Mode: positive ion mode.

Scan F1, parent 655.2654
121.0656 : 978 "C8H9O+"
149.0597 : 694 "C9H9O2+"
175.0392 : 518 "C10H7O3+"
177.0548 : 4467 "C10H9O3+"
201.0557 : 1000 "C12H9O3+"
265.0876 : 632
293.0817 : 872 "C18H13O4+"
307.0968 : 2251 "C19H15O4+"
308.0699 : 1150
325.1073 : 9999 "C19H17O5+"
351.0859 : 7431 "C20H15O6+"
488.1722 : 954 "C28H26NO7+"
492.2036 : 951 "C28H30NO7+"
518.1871 : 407
Call: C37H39N2O9+; most likely C37H38N2O9 as [M+H]+. No structure assigned. Estimated probability 0.99. Observed at 6.6 min.

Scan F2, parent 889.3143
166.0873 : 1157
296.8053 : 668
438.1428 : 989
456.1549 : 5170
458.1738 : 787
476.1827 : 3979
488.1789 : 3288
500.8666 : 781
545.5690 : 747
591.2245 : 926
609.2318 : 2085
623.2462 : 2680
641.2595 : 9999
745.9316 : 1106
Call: No annotation. Observed at 6.7 min.

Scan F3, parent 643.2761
166.0864 : 1909 "C9H12NO2+ (piece *Cc1[nH]c(C=O)c(C)c1CCO)"
204.0656 : 4853 "C11H10NO3+"
269.1285 : 2502 "C16H17N2O2+"
273.1232 : 1170 "C15H17N2O3+"
285.1233 : 1056 "C16H17N2O3+ (piece *c1[nH]c(C=C2NC(=O)C(C=C)=C2C)c(C)c1CCC(=O)O)"
287.1389 : 2815 "C16H19N2O3+ (piece *c1[nH]c(C=C2NC(=O)C(C=C)=C2C)c(C)c1CCC(=O)O)"
325.1183 : 4680 "C18H17N2O4+"
399.1578 : 1108 "C24H21N3O3+•"
446.1711 : 3337 "C25H24N3O5+"
458.1710 : 9999 "C26H24N3O5+"
490.1964 : 1000 "C27H28N3O6+"
569.2394 : 2113 "C32H33N4O6+ (C3H6O2 lost)"
593.2397 : 1280 "C34H33N4O6+ (CH6O2 lost)"
611.2501 : 8993 "C34H35N4O7+ (CH4O lost)"
Call: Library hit: Ep-PxB-6; C35H38N4O8; [M+H]+; C=CC1=C(C)C(=Cc2[nH]c(C3c4[nH]c(Cc5[nH]c(C=O)c(C)c5CCO)c(C)c4C(=O)C3C(=O)OC)c(CCC(=O)O)c2C)NC1=O. Observed at 6.7 min.

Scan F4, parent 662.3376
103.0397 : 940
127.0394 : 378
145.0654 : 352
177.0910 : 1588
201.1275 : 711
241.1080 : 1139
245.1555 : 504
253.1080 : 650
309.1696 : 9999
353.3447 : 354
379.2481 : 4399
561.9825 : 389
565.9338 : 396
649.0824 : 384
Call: Not annotated. Observed at 6.7 min.

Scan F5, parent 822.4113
67.0550 : 358
109.0288 : 4013 "C6H5O2+"
109.1015 : 2411 "C8H13+"
127.0390 : 1163 "C6H7O3+"
127.1120 : 277
169.0496 : 9999 "C8H9O4+"
211.0605 : 692 "C10H11O5+"
229.0712 : 322
253.1437 : 807 "C14H21O4+"
295.1543 : 3203 "C16H23O5+"
336.6798 : 345
373.1863 : 272
745.8572 : 224
Call: C38H64NO18+; most likely C38H60O18 as [M+NH4]+. No structure assigned. Estimated probability 0.93. Observed at 6.7 min.

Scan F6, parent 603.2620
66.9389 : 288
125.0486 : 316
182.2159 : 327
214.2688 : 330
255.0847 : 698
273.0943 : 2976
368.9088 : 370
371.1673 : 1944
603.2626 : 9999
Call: No confident match or formula. Observed at 6.8 min.

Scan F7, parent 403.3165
68.0502 : 884 "C4H6N+"
85.0766 : 654 "C4H9N2+"
86.0606 : 428 "C4H8NO+"
114.0553 : 1207 "C5H8NO2+"
131.0817 : 9999 "C5H11N2O2+"
149.0919 : 253
157.0608 : 231
173.0925 : 306
349.2848 : 211
367.2958 : 1390 "C21H39N2O3+ (2 H2O lost)"
385.3060 : 1836 "C21H41N2O4+ (H2O lost)"
403.3174 : 264 "precursor"
Call: C21H43N2O5+; most likely C21H42N2O5 as [M+H]+. No structure assigned. Class: Carboxylic acids and derivatives. Estimated probability 1.00. Observed at 6.9 min.

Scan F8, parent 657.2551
180.0653 : 1566 "C9H10NO3+"
204.0656 : 2571 "C11H10NO3+"
269.1289 : 3884 "C16H17N2O2+"
271.1083 : 1426 "C15H15N2O3+"
287.1022 : 2413 "C15H15N2O4+"
287.1391 : 2427 "C16H19N2O3+"
313.1193 : 1669 "C17H17N2O4+"
339.0966 : 3061
446.1698 : 2614 "C22H26N2O8+•"
458.1705 : 5551 "C26H24N3O5+"
583.2181 : 3286 "C32H31N4O7+ (C3H6O2 lost)"
607.2192 : 1579 "C34H31N4O7+ (CH6O2 lost)"
616.1782 : 2685
625.2292 : 9999 "C34H33N4O8+ (CH4O lost)"
Call: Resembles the [M+H]+ spectrum of Ep-PxB-6 (C=CC1=C(C)C(=Cc2[nH]c(C3c4[nH]c(Cc5[nH]c(C=O)c(C)c5CCO)c(C)c4C(=O)C3C(=O)OC)c(CCC(=O)O)c2C)NC1=O, m/z 643.2762); the precursor differs by +O -H2. 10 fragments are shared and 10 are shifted. That gives C35H36N4O9 ([M+H]+). The scaffold is a hypothesis. Observed at 7.0 min.

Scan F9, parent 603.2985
167.0320 : 179 "C6H8NaO4+"
297.1315 : 492 "C13H22NaO6+"
311.1466 : 154 "C14H24NaO6+"
315.1414 : 3344 "C13H24NaO7+"
329.1572 : 1455 "C14H26NaO7+"
456.2136 : 197
603.2990 : 9999 "precursor"
Call: C27H48NaO13+; most likely C27H48O13 as [M+Na]+. No structure assigned. Estimated probability 0.99. Observed at 7.2 min.

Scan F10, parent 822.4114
67.0549 : 298
81.0340 : 204
109.0288 : 3762 "C6H5O2+"
109.1015 : 2418 "C8H13+"
127.0392 : 1216 "C6H7O3+"
127.1121 : 429 "C8H15O+"
169.0496 : 9999 "C8H9O4+"
184.0733 : 244
211.0600 : 809 "C10H11O5+"
229.0705 : 312
253.1434 : 870 "C14H21O4+"
295.1541 : 3208 "C16H23O5+"
313.1658 : 234
Call: C38H64NO18+; most likely C38H60O18 as [M+NH4]+. No structure assigned. Estimated probability 0.93. Observed at 7.3 min.

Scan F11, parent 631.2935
105.9199 : 72
109.0651 : 77
109.1012 : 77
167.0316 : 138 "C6H8NaO4+"
181.1229 : 87
221.1541 : 113 "C14H21O2+"
223.1706 : 120
311.1463 : 590 "C14H24NaO6+"
315.1409 : 410 "C13H24NaO7+"
325.1264 : 167 "C14H22NaO7+"
329.1572 : 2290 "C14H26NaO7+"
343.1364 : 1859 "C14H24NaO8+"
357.1516 : 254 "C15H26NaO8+"
631.2932 : 9999 "precursor"
Call: C28H48NaO14+; most likely C28H48O14 as [M+Na]+. No structure assigned. Estimated probability 0.94. Observed at 7.3 min.

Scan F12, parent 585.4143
81.0705 : 6825 "C6H9+"
95.0860 : 6210 "C7H11+"
97.1016 : 6679 "C7H13+"
107.0859 : 5463 "C8H11+"
109.1015 : 4682 "C8H13+"
121.1014 : 4414 "C9H13+"
125.0963 : 9169 "C8H13O+"
145.1012 : 4604 "C11H13+"
189.1122 : 5956 "C9H17O4+"
381.2789 : 7040 "C26H37O2+"
383.2948 : 5927 "C26H39O2+"
549.3943 : 5937 "C36H53O4+ (2 H2O lost)"
567.4045 : 9999 "C36H55O5+ (H2O lost)"
585.4153 : 4069 "precursor"
Call: Composition C36H57O6+; not identified further. Estimated probability 0.94. Observed at 7.3 min.

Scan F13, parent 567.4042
81.0705 : 3613 "C6H9+"
95.0861 : 2719 "C7H11+"
97.1018 : 2231 "C7H13+"
107.0496 : 1791 "C7H7O+"
107.0860 : 1754 "C8H11+"
109.0653 : 3640 "C7H9O+"
121.1014 : 1659 "C9H13+"
125.0964 : 3091 "C8H13O+"
189.1122 : 2154 "C9H17O4+"
275.2014 : 1949 "C18H27O2+"
381.2792 : 4563 "C26H37O2+"
531.3836 : 2232 "C36H51O3+ (2 H2O lost)"
549.3942 : 3908 "C36H53O4+ (H2O lost)"
567.4053 : 9999 "precursor"
Call: Composition C36H55O5+; not identified further. Estimated probability 0.99. Observed at 7.3 min.

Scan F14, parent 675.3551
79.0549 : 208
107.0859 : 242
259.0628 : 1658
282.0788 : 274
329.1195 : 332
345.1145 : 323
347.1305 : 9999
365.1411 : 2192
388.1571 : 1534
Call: No confident match or formula. Observed at 7.3 min.

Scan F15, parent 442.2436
103.0394 : 379
135.0806 : 249
235.1329 : 1033 "C14H19O3+"
281.1384 : 9999 "C15H21O5+"
291.1227 : 363
351.2166 : 2380 "C20H31O5+ (C2H5NO3 lost)"
355.1388 : 749 "C17H23O8+ (C5H13N lost)"
Call: Ion formula probably C22H36NO8+. Estimated probability 0.80. Observed at 7.3 min.

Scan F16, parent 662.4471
71.0862 : 2403 "C5H11+"
87.0445 : 3718 "C4H7O2+"
89.0603 : 1543 "C4H9O2+"
103.0394 : 9999 "C4H7O3+"
121.0652 : 1254 "C8H9O+"
131.0703 : 2036 "C6H11O3+"
133.0863 : 2160 "C6H13O3+"
147.0656 : 1636 "C6H11O4+"
165.0913 : 1216 "C10H13O2+"
175.0965 : 2095 "C8H15O4+"
235.1166 : 1165
235.1691 : 3098 "C15H23O2+"
305.2487 : 1283 "C20H33O2+"
575.3434 : 1537 "C29H51O11+ (C5H13N lost)"
Call: C34H64NO11+; most likely C34H60O11 as [M+NH4]+. No structure assigned. Class: Benzene and substituted derivatives. Estimated probability 0.98. Observed at 7.4 min.
Candidates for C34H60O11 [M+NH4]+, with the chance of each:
CCC(C)(C)c1ccc(OCCOCCOCCOCCOCCOCCOCCOCCOCC(=O)O)c(C(C)(C)CC)c1 (in silico), p=20%
none of these, p=80%

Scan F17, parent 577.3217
57.0707 : 435 "C4H9+"
67.0550 : 706 "C5H7+"
83.0861 : 342
95.0860 : 314
97.0289 : 2700 "C5H5O2+"
99.0445 : 429 "C5H7O2+"
109.0288 : 439 "C6H5O2+"
109.1015 : 9999 "C8H13+"
127.0392 : 3276 "C6H7O3+"
127.1119 : 2766 "C8H15O+"
145.0497 : 825 "C6H9O4+"
223.1329 : 1866 "C13H19O3+"
271.1540 : 1142 "C14H23O5+"
289.1646 : 1551 "C14H25O6+"
Call: Composition C28H49O12+; not identified further. Estimated probability 0.99. Observed at 7.4 min.

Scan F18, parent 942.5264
67.0550 : 239
83.0862 : 351
97.0289 : 1753 "C5H5O2+"
109.0288 : 493 "C6H5O2+"
109.1015 : 9999 "C8H13+"
127.0392 : 1041 "C6H7O3+"
127.1119 : 1774 "C8H15O+"
145.0498 : 281
223.1329 : 5429 "C13H19O3+"
271.1541 : 571 "C14H23O5+"
289.1646 : 4716 "C14H25O6+"
Call: C44H80NO20+; most likely C44H76O20 as [M+NH4]+. No structure assigned. Class: Saccharolipids. Estimated probability 0.99. Observed at 7.6 min.

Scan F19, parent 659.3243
167.0316 : 227 "C6H8NaO4+"
311.1466 : 722 "C14H24NaO6+"
329.1573 : 3000 "C14H26NaO7+"
353.1567 : 238 "C16H26NaO7+"
371.1678 : 2397 "C16H28NaO8+"
659.3253 : 9999 "precursor"
Call: C30H52NaO14+; most likely C30H52O14 as [M+Na]+. No structure assigned. Estimated probability 1.00. Observed at 7.6 min.

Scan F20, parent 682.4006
60.0452 : 1850
97.0290 : 1918 "C5H5O2+"
109.0288 : 1859 "C6H5O2+"
109.1016 : 9999 "C8H13+"
119.0859 : 763 "C9H11+"
127.0391 : 1670 "C6H7O3+"
127.1120 : 2340 "C8H15O+"
223.1330 : 6352 "C13H19O3+"
262.2528 : 1473 "C18H32N+"
271.1541 : 1071 "C14H23O5+"
280.2636 : 1499 "C18H34NO+"
289.1648 : 5537 "C14H25O6+"
646.6142 : 754
664.6248 : 2832
Call: C32H60NO14+; most likely C32H56O14 as [M+NH4]+. No structure assigned. Estimated probability 0.99. Observed at 7.7 min.

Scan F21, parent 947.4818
109.1011 : 113
167.0318 : 281 "C6H8NaO4+"
311.1466 : 874 "C14H24NaO6+"
329.1571 : 1023 "C14H26NaO7+"
371.1673 : 428 "C16H28NaO8+"
455.1886 : 305 "C20H32NaO10+"
527.2828 : 113
599.3041 : 586 "C28H48NaO12+"
617.3148 : 4421 "C28H50NaO13+"
659.3248 : 2148 "C30H52NaO14+"
947.4822 : 9999 "precursor"
Call: C44H76NaO20+; most likely C44H76O20 as [M+Na]+. No structure assigned. Class: Saccharolipids. Another ion of the same compound would help confirm this. Estimated probability 0.92. Observed at 7.7 min.

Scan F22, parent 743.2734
109.0286 : 492 "C6H5O2+"
109.1015 : 345 "C8H13+"
169.0498 : 483 "C8H9O4+"
184.0736 : 376 "C9H12O4+•"
191.0315 : 2152 "C8H8NaO4+"
251.0527 : 917 "C10H12NaO6+"
293.0639 : 439 "C12H14NaO7+"
329.0836 : 947
395.1684 : 337 "C18H28NaO8+"
437.1781 : 1377 "C20H30NaO9+"
455.1888 : 1728 "C20H32NaO10+"
602.5231 : 235
683.2524 : 246 "C30H44NaO16+ (C2H4O2 lost)"
743.2733 : 9999 "precursor"
Call: C32H48NaO18+; most likely C32H48O18 as [M+Na]+. No structure assigned. Estimated probability 0.98. Observed at 7.7 min.

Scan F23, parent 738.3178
109.0288 : 4668 "C6H5O2+"
109.1016 : 1307 "C8H13+"
127.0392 : 1307 "C6H7O3+"
169.0496 : 9999 "C8H9O4+"
211.0601 : 790 "C10H11O5+"
229.0711 : 402 "C10H13O6+"
253.1436 : 700 "C14H21O4+"
295.1542 : 2807 "C16H23O5+"
597.4875 : 245
Call: C32H52NO18+; most likely C32H48O18 as [M+NH4]+. No structure assigned. Estimated probability 0.99. Observed at 7.8 min.

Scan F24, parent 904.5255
81.0341 : 768 "C5H5O+"
81.0705 : 632 "C6H9+"
95.0859 : 640 "C7H11+"
121.1013 : 621 "C9H13+"
147.1168 : 673 "C11H15+"
175.1118 : 652 "C12H15O+"
193.1224 : 3689 "C12H17O2+"
211.1329 : 5566 "C12H19O3+"
261.2213 : 1343 "C18H29O+"
267.1590 : 1476 "C15H23O4+"
285.1697 : 5605 "C15H25O5+"
335.2580 : 9384 "C21H35O3+"
527.3730 : 1355 "C33H51O5+"
545.3839 : 9999 "C33H53O6+"
Call: C45H78NO17+; most likely C45H74O17 as [M+NH4]+. No structure assigned. Estimated probability 0.95. Observed at 7.8 min.

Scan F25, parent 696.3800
67.0549 : 553 "C5H7+"
97.0289 : 3322 "C5H5O2+"
109.0288 : 6533 "C6H5O2+"
109.1015 : 9999 "C8H13+"
127.0391 : 5161 "C6H7O3+"
127.1119 : 2346 "C8H15O+"
169.0495 : 2580 "C8H9O4+"
187.0601 : 586 "C8H11O5+"
223.1329 : 2780 "C13H19O3+"
253.1434 : 2091 "C14H21O4+"
262.2529 : 1549 "C18H32N+"
271.1539 : 784 "C14H23O5+"
295.1542 : 646 "C16H23O5+"
331.1751 : 1546 "C16H27O7+"
Call: C32H58NO15+; most likely C32H54O15 as [M+NH4]+. No structure assigned. Class: Saccharolipids. Estimated probability 1.00. Observed at 7.8 min.
Candidates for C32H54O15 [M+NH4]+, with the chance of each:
CCC(C)CCCC(=O)OC1C(COC(C)=O)OC(OCC2(O)OC(CO)C(OC(C)=O)C2OC(=O)CCCC(C)CC)C(O)C1O, p=8%
CC(=O)OCC1OC(OCC2(O)OC(CO)C(OC(C)=O)C2OC(=O)CCCCC(C)C)C(O)C(O)C1OC(=O)CCCCC(C)C, p=5%
none of these, p=87%

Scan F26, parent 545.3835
67.0550 : 1527 "C5H7+"
81.0341 : 2678 "C5H5O+"
81.0705 : 2275 "C6H9+"
83.0861 : 1662 "C6H11+"
93.0704 : 1940 "C7H9+"
95.0860 : 1981 "C7H11+"
107.0860 : 1489 "C8H11+"
109.1016 : 1354 "C8H13+"
121.1015 : 2145 "C9H13+"
147.1169 : 1495 "C11H15+"
193.1225 : 5502 "C12H17O2+"
211.1330 : 5117 "C12H19O3+"
527.3732 : 2063 "C33H51O5+ (H2O lost)"
545.3850 : 9999 "precursor"
Call: Composition C33H53O6+; not identified further. Estimated probability 0.94. Co-elutes with F24, which gives this ion as a fragment: possibly formed in the source. Observed at 7.8 min.

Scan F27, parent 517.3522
67.0550 : 1463 "C5H7+"
79.0549 : 3188 "C6H7+"
81.0341 : 2778 "C5H5O+"
81.0705 : 1955 "C6H9+"
83.0861 : 2097 "C6H11+"
93.0704 : 3662 "C7H9+"
121.1014 : 5268 "C9H13+"
133.1013 : 1463 "C10H13+"
147.1169 : 1819 "C11H15+"
175.1119 : 1708 "C12H15O+"
193.1224 : 6611 "C12H17O2+"
211.1329 : 5976 "C12H19O3+"
499.3410 : 1809 "C31H47O5+ (H2O lost)"
517.3524 : 9999 "precursor"
Call: Composition C31H49O6+; not identified further. Estimated probability 0.98. Observed at 7.9 min.

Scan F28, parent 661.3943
67.0550 : 1836 "C5H7+"
79.0549 : 2335 "C6H7+"
81.0341 : 5722 "C5H5O+"
81.0704 : 2298 "C6H9+"
83.0861 : 1964 "C6H11+"
93.0704 : 3613 "C7H9+"
109.0287 : 2069 "C6H5O2+"
121.1014 : 5156 "C9H13+"
147.1170 : 2160 "C11H15+"
175.1120 : 1933 "C12H15O+"
193.1225 : 8554 "C12H17O2+"
211.1328 : 9999 "C12H19O3+"
307.2263 : 2719 "C19H31O3+"
661.3936 : 7934 "precursor"
Call: Composition C37H57O10+; not identified further. Estimated probability 0.96. Observed at 7.9 min.

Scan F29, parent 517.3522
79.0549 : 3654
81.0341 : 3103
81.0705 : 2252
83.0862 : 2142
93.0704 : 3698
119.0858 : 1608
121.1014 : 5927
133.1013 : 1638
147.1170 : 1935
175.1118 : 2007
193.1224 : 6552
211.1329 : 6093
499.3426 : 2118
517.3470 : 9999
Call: Unassigned. Observed at 7.9 min.

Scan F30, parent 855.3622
95.0860 : 475 "C7H11+"
109.0287 : 582 "C6H5O2+"
109.1014 : 469 "C8H13+"
169.0496 : 1551 "C8H9O4+"
191.0312 : 1898 "C8H8NaO4+"
251.0536 : 732 "C10H12NaO6+"
293.0632 : 418 "C12H14NaO7+"
437.1819 : 1182 "C22H29O9+"
441.1751 : 1247
455.1884 : 1318 "C20H32NaO10+"
725.2693 : 449
746.0092 : 435
795.3395 : 541 "C37H56NaO17+ (C2H4O2 lost)"
855.3614 : 9999 "precursor"
Call: C39H60NaO19+; most likely C39H60O19 as [M+Na]+. No structure assigned. Estimated probability 0.95. Observed at 7.9 min.

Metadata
Source given for the study: Viridiplantae
Mass spectrometer: Orbitrap Fusion
Setting: botanical garden, adult live plants
Project: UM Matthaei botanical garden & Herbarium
Keywords: Plant peptides
Repository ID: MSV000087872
